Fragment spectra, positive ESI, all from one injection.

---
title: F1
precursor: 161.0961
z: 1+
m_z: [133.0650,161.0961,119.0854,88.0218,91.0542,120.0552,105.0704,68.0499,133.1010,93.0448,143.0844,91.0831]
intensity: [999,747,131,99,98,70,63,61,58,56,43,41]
label: ["C9H9O+","C11H13O+ precursor","C9H11+",null,"C7H7+",null,"C8H9+",null,"C10H13+",null,null,null]
Annotation: Ion formula C11H13O+; adduct and structure open. Confidence 1.00. tR 10 s.
Structure candidates for C11H14O2 [M+H-H2O]+, most likely first: 3-(4-ethylphenyl)propanoic Acid, CCc1ccc(CCC(=O)O)cc1, p=0.07; Ethyl 3-phenylpropionate, CCOC(=O)CCc1ccccc1, p=0.06; something else, p=0.87

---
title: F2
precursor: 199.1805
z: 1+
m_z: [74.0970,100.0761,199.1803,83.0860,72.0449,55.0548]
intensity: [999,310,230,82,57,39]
label: ["C4H12N+","C5H10NO+","C11H23N2O+ precursor","C6H11+","C3H6NO+",null]
Annotation: Ion C11H23N2O+, likely [M+H]+ of C11H22N2O; structure open. Confidence 0.96. tR 9 s.
Structure candidates for C11H22N2O [M+H]+, most likely first: 3-cyclohexyl-1,1-diethylurea, CCN(CC)C(=O)NC1CCCCC1, p=0.20; something else, p=0.80

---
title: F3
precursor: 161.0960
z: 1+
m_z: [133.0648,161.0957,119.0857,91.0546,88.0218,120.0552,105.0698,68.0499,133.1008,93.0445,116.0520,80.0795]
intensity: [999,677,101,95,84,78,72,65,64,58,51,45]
label: ["C9H9O+","C11H13O+ precursor","C9H11+","C7H7+",null,null,"C8H9+",null,"C10H13+",null,null,null]
Annotation: Ion formula C11H13O+; adduct and structure open. Confidence 1.00. tR 4 s.
Structure candidates for C11H14O2 [M+H-H2O]+, most likely first: 3-(4-ethylphenyl)propanoic Acid, CCc1ccc(CCC(=O)O)cc1, p=0.07; Ethyl 3-phenylpropionate, CCOC(=O)CCc1ccccc1, p=0.06; something else, p=0.87

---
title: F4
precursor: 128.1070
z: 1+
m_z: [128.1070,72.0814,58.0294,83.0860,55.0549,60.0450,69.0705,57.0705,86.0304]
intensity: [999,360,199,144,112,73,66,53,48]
label: ["C7H14NO+ precursor","C4H10N+","C2H4NO+","C6H11+","C4H7+","C2H6NO+","C5H9+","C4H9+",null]
Annotation: Ion formula C7H14NO+; adduct and structure open. Confidence 0.97. tR 5 s.

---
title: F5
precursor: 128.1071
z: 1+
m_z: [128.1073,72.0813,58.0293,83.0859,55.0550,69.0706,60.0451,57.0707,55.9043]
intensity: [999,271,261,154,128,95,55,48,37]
label: ["C7H14NO+ precursor","C4H10N+","C2H4NO+","C6H11+","C4H7+","C5H9+","C2H6NO+","C4H9+",null]
Annotation: Ion formula C7H14NO+; adduct and structure open. Confidence 0.97. tR 11 s.

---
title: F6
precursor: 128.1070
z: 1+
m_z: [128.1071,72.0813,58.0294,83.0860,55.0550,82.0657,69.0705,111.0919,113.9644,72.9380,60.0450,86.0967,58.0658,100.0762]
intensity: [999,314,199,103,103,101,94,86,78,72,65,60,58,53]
label: ["C7H14NO+ precursor","C4H10N+","C2H4NO+","C6H11+","C4H7+","C5H8N+","C5H9+",null,null,null,"C2H6NO+","C5H12N+","C3H8N+","C5H10NO+"]
Annotation: Ion formula C7H14NO+; adduct and structure open. Confidence 0.97. tR 20 s.

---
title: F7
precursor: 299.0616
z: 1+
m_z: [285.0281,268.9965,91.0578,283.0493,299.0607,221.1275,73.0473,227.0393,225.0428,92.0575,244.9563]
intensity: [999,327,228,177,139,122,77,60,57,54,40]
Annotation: Unassigned. tR 8 s.

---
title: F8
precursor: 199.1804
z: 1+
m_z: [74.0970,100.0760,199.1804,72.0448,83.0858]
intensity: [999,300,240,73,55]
label: ["C4H12N+","C5H10NO+","C11H23N2O+ precursor","C3H6NO+","C6H11+"]
Annotation: Ion C11H23N2O+, likely [M+H]+ of C11H22N2O; structure open. Confidence 0.96. tR 4 s.
Structure candidates for C11H22N2O [M+H]+, most likely first: 3-cyclohexyl-1,1-diethylurea, CCN(CC)C(=O)NC1CCCCC1, p=0.20; something else, p=0.80

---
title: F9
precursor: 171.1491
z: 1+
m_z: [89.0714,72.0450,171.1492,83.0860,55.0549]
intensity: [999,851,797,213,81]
label: ["C3H9N2O+","C3H6NO+","C9H19N2O+ precursor","C6H11+","C4H7+"]
Annotation: Ion C9H19N2O+, likely [M+H]+ of C9H18N2O; structure open. Confidence 0.91. tR 3 s.
Structure candidates for C9H18N2O [M+H]+, most likely first: 3-Cyclohexyl-1,1-dimethylurea, CN(C)C(=O)NC1CCCCC1, p=0.28; something else, p=0.72

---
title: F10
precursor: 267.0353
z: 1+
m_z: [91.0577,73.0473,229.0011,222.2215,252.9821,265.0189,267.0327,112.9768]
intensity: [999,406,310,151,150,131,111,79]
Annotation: Not annotated. tR 11 s.

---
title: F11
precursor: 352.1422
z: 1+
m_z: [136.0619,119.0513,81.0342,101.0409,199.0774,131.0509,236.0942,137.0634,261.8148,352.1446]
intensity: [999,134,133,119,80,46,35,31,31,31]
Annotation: No confident match or formula. tR 20 s.

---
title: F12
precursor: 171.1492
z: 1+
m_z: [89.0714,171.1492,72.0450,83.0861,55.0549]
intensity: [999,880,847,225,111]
label: ["C3H9N2O+","C9H19N2O+ precursor","C3H6NO+","C6H11+","C4H7+"]
Annotation: Ion C9H19N2O+, likely [M+H]+ of C9H18N2O; structure open. Confidence 0.91. tR 8 s.
Structure candidates for C9H18N2O [M+H]+, most likely first: 3-Cyclohexyl-1,1-dimethylurea, CN(C)C(=O)NC1CCCCC1, p=0.28; something else, p=0.72

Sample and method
Source: Synechococcus elongatus
MS platform: Q Exactive HF
Sample: genotype: cutA knockout; material: cell extract; treatment: incubated with E. coli CutA; extract: ethyl acetate, resuspended in 50% methanol
Study: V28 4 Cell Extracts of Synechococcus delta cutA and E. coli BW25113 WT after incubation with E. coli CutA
